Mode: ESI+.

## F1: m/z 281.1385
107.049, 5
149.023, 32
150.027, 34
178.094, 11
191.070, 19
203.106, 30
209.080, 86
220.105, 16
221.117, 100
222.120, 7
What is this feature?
Ion formula C15H21O5+; adduct and structure open. Confidence 0.93. Eluted at 589 s.
Peak assignments: 107.049: C7H7O+ loss of C8H14O4 | 149.023: C8H5O3+ loss of C7H16O2 | 191.070: C11H11O3+ loss of C4H10O2 | 203.106: C13H15O2+ loss of C2H6O3 | 209.080: C11H13O4+ loss of C4H8O | 221.117: C13H17O3+ loss of C2H4O2

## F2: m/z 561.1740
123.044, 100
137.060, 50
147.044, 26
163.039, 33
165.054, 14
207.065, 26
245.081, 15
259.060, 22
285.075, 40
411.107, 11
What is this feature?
Ion C31H29O10+, likely [M+H]+ of C31H28O10; structure open. Confidence 0.97. Eluted at 589 s.
Peak assignments: 123.044: C7H7O2+ | 137.060: C8H9O2+ | 147.044: C9H7O2+ | 163.039: C9H7O3+ | 165.054: C9H9O3+ | 207.065: C11H11O4+ | 245.081: C14H13O4+ | 259.060: C14H11O5+ | 285.075: C16H13O5+ | 411.107: C22H19O8+ loss of C9H10O2

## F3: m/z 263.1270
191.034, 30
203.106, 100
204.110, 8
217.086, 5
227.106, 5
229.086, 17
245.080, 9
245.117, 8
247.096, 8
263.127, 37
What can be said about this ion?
Ion formula C15H19O4+; adduct and structure open. Confidence 0.98. Eluted at 591 s.
Peak assignments: 191.034: C10H7O4+ loss of C5H12 | 203.106: C13H15O2+ loss of C2H4O2 | 217.086: C13H13O3+ loss of C2H6O | 227.106: C15H15O2+ loss of 2 H2O | 229.086: C14H13O3+ loss of CH6O | 245.117: C15H17O3+ loss of H2O | 247.096: C14H15O4+ loss of CH4 | 263.127: C15H19O4+ (precursor)

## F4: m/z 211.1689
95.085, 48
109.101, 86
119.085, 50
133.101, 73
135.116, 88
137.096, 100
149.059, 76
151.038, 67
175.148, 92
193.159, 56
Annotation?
Ion C13H23O2+, likely [M+H]+ of C13H22O2; structure open. Confidence 0.80. Eluted at 592 s.
Peak assignments: 95.085: C7H11+ loss of C6H12O2 | 109.101: C8H13+ loss of C5H10O2 | 133.101: C10H13+ loss of C3H10O2 | 135.116: C10H15+ loss of C3H8O2 | 137.096: C9H13O+ loss of C4H10O | 175.148: C13H19+ loss of 2 H2O | 193.159: C13H21O+ loss of H2O

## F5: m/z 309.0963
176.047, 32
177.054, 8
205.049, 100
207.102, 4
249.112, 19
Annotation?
Best ion formula, uncertain: C15H17O7+. Confidence 0.61. Eluted at 592 s.
Peak assignments: 177.054: C10H9O3+ loss of C5H8O4 | 205.049: C11H9O4+ loss of C4H8O3 | 207.102: C12H15O3+ loss of C3H2O4

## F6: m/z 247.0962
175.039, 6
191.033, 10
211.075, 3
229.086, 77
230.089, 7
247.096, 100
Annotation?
Level 3: C14H14O4 | [M+H]+ | Marmesin or isomer | CC(C)(O)C1Cc2cc3ccc(=O)oc3cc2O1 The spectrum does not separate it from Aegelinol (CC1(C)Oc2cc3oc(=O)ccc3cc2CC1O). Eluted at 597 s.
Peak assignments: 175.039: C10H7O3+ loss of C4H8O | 211.075: C14H11O2+ loss of 2 H2O | 229.086: C14H13O3+ loss of H2O | 247.096: C14H15O4+ (precursor)

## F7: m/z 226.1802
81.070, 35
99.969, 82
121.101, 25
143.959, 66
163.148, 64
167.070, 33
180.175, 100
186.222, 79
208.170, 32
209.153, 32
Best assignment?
Ion formula C13H24NO2+; adduct and structure open. Confidence 0.93. Eluted at 601 s.
Peak assignments: 81.070: C6H9+ loss of C7H15NO2 | 121.101: C9H13+ loss of C4H11NO2 | 163.148: C12H19+ loss of CH5NO2 | 180.175: C12H22N+ loss of CH2O2 | 208.170: C13H22NO+ loss of H2O | 209.153: C13H21O2+ loss of NH3

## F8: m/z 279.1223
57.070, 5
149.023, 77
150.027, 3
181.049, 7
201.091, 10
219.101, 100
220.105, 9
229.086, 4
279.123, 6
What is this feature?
Ion formula C15H19O5+; adduct and structure open. Confidence 0.91. Eluted at 603 s.
Peak assignments: 57.070: C4H9+ | 149.023: C8H5O3+ loss of C7H14O2 | 181.049: C9H9O4+ loss of C6H10O | 201.091: C13H13O2+ loss of C2H6O3 | 219.101: C13H15O3+ loss of C2H4O2 | 279.123: C15H19O5+ (precursor)

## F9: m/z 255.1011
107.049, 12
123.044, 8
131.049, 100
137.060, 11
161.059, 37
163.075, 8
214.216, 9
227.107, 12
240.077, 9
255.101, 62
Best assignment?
Ion formula C16H15O3+; adduct and structure open. Confidence 1.00. Eluted at 610 s.
Peak assignments: 107.049: C7H7O+ loss of C9H8O2 | 123.044: C7H7O2+ loss of C9H8O | 131.049: C9H7O+ loss of C7H8O2 | 137.060: C8H9O2+ loss of C8H6O | 161.059: C10H9O2+ loss of C6H6O | 163.075: C10H11O2+ loss of C6H4O | 227.107: C15H15O2+ loss of CO | 255.101: C16H15O3+ (precursor)

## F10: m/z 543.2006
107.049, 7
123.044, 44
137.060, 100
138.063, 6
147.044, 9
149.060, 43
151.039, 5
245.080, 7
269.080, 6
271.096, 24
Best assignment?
Ion formula C32H31O8+; adduct and structure open. Confidence 0.98. Eluted at 610 s.
Peak assignments: 107.049: C7H7O+ | 123.044: C7H7O2+ | 137.060: C8H9O2+ | 147.044: C9H7O2+ | 149.060: C9H9O2+ | 151.039: C8H7O3+ | 245.080: C14H13O4+ | 269.080: C16H13O4+ | 271.096: C16H15O4+

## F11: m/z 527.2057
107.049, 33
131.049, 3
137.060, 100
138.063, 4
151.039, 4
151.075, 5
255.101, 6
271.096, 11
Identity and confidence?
Ion formula C32H31O7+; adduct and structure open. Likely class: Isoflavonoids. Confidence 1.00. Eluted at 612 s.
Peak assignments: 107.049: C7H7O+ | 137.060: C8H9O2+ | 151.075: C9H11O2+ | 255.101: C16H15O3+ | 271.096: C16H15O4+

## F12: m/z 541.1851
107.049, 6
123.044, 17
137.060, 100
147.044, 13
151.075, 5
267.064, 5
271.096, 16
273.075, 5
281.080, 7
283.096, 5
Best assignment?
Ion C32H29O8+, likely [M+H]+ of C32H28O8; structure open. Confidence 0.95. Eluted at 613 s.
Peak assignments: 107.049: C7H7O+ | 123.044: C7H7O2+ | 137.060: C8H9O2+ | 147.044: C9H7O2+ | 151.075: C9H11O2+ | 267.064: C16H11O4+ | 271.096: C16H15O4+ | 273.075: C15H13O5+ | 281.080: C17H13O4+ | 283.096: C17H15O4+

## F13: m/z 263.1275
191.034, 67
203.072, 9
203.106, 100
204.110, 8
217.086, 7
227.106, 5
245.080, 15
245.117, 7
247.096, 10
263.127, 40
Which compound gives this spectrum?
Ion formula C15H19O4+; adduct and structure open. Confidence 1.00. Eluted at 619 s.
Peak assignments: 191.034: C10H7O4+ loss of C5H12 | 203.106: C13H15O2+ loss of C2H4O2 | 217.086: C13H13O3+ loss of C2H6O | 227.106: C15H15O2+ loss of 2 H2O | 245.117: C15H17O3+ loss of H2O | 247.096: C14H15O4+ loss of CH4 | 263.127: C15H19O4+ (precursor)

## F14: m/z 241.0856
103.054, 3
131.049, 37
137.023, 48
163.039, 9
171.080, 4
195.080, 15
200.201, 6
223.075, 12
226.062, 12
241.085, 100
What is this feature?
Ion formula C15H13O3+; adduct and structure open. Confidence 1.00. Eluted at 620 s.
Peak assignments: 103.054: C8H7+ loss of C7H6O3 | 131.049: C9H7O+ loss of C6H6O2 | 137.023: C7H5O3+ loss of C8H8 | 163.039: C9H7O3+ loss of C6H6 | 171.080: C12H11O+ loss of C3H2O2 | 195.080: C14H11O+ loss of CH2O2 | 223.075: C15H11O2+ loss of H2O | 241.085: C15H13O3+ (precursor)

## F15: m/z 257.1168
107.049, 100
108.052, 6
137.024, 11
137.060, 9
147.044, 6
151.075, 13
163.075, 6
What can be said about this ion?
Ion formula C16H17O3+; adduct and structure open. Confidence 1.00. Eluted at 620 s.
Peak assignments: 107.049: C7H7O+ loss of C9H10O2 | 137.024: C7H5O3+ loss of C9H12 | 137.060: C8H9O2+ loss of C8H8O | 147.044: C9H7O2+ loss of C7H10O | 151.075: C9H11O2+ loss of C7H6O | 163.075: C10H11O2+ loss of C6H6O

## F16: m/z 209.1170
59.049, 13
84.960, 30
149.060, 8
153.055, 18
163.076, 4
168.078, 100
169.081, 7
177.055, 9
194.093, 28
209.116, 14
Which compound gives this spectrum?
Ion C12H17O3+, likely [M+H]+ of C12H16O3; structure open. Likely class: Phenol ethers. Confidence 0.97. Eluted at 623 s.
Structure candidates for C12H16O3 [M+H]+, most likely first: Elemicin, C=CCc1cc(OC)c(OC)c(OC)c1, p=0.50 | gamma-Asarone, C=CCc1cc(OC)c(OC)cc1OC, p=0.22 | not listed, p=0.28
Peak assignments: 59.049: C3H7O+ loss of C9H10O2 | 149.060: C9H9O2+ loss of C3H8O | 153.055: C8H9O3+ loss of C4H8 | 209.116: C12H17O3+ (precursor)

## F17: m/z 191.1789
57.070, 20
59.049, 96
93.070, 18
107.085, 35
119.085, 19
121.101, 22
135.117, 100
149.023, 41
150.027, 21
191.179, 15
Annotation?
Ion formula C14H23+; adduct and structure open. May be an in-source fragment. Confidence 0.91. Eluted at 626 s.
Peak assignments: 57.070: C4H9+ loss of C10H14 | 93.070: C7H9+ loss of C7H14 | 107.085: C8H11+ loss of C6H12 | 119.085: C9H11+ loss of C5H12 | 121.101: C9H13+ loss of C5H10 | 135.117: C10H15+ loss of C4H8 | 191.179: C14H23+ (precursor)

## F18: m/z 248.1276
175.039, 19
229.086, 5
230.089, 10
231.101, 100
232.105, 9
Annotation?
Ion formula C14H18NO3+; adduct and structure open. Confidence 0.97. Eluted at 631 s.
Peak assignments: 175.039: C10H7O3+ loss of C4H11N | 231.101: C14H15O3+ loss of NH3

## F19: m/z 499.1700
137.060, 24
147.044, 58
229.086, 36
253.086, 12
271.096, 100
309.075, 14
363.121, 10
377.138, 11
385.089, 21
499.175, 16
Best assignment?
Ion formula C30H27O7+; adduct and structure open. Confidence 0.93. Eluted at 639 s.
Peak assignments: 137.060: C8H9O2+ | 147.044: C9H7O2+ | 229.086: C14H13O3+ | 253.086: C16H13O3+ | 271.096: C16H15O4+ | 309.075: C18H13O5+ loss of C12H14O2 | 363.121: C22H19O5+ loss of C8H8O2 | 377.138: C23H21O5+ loss of C7H6O2 | 499.175: C30H27O7+ (precursor)

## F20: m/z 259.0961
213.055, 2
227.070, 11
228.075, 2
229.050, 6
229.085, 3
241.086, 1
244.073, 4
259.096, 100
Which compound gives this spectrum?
Neutral formula C15H14O4 ([M+H]+); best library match Xanthoxyletin, SMILES COc1c2c(cc3oc(=O)ccc13)OC(C)(C)C=C2. Eluted at 646 s.
Peak assignments: 213.055: C13H9O3+ loss of C2H6O | 227.070: C14H11O3+ loss of CH4O | 229.050: C13H9O4+ loss of C2H6 | 229.085: C14H13O3+ loss of CH2O | 241.086: C15H13O3+ loss of H2O | 259.096: C15H15O4+ (precursor)

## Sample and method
Listed for the study as a whole: Bacteria, Fungi
MS platform: Q Exactive Plus
This injection: material: wood shavings extract; method: reverse phase LC-MS/MS, Q Exactive Plus; extract: 50% methanol soak
Title: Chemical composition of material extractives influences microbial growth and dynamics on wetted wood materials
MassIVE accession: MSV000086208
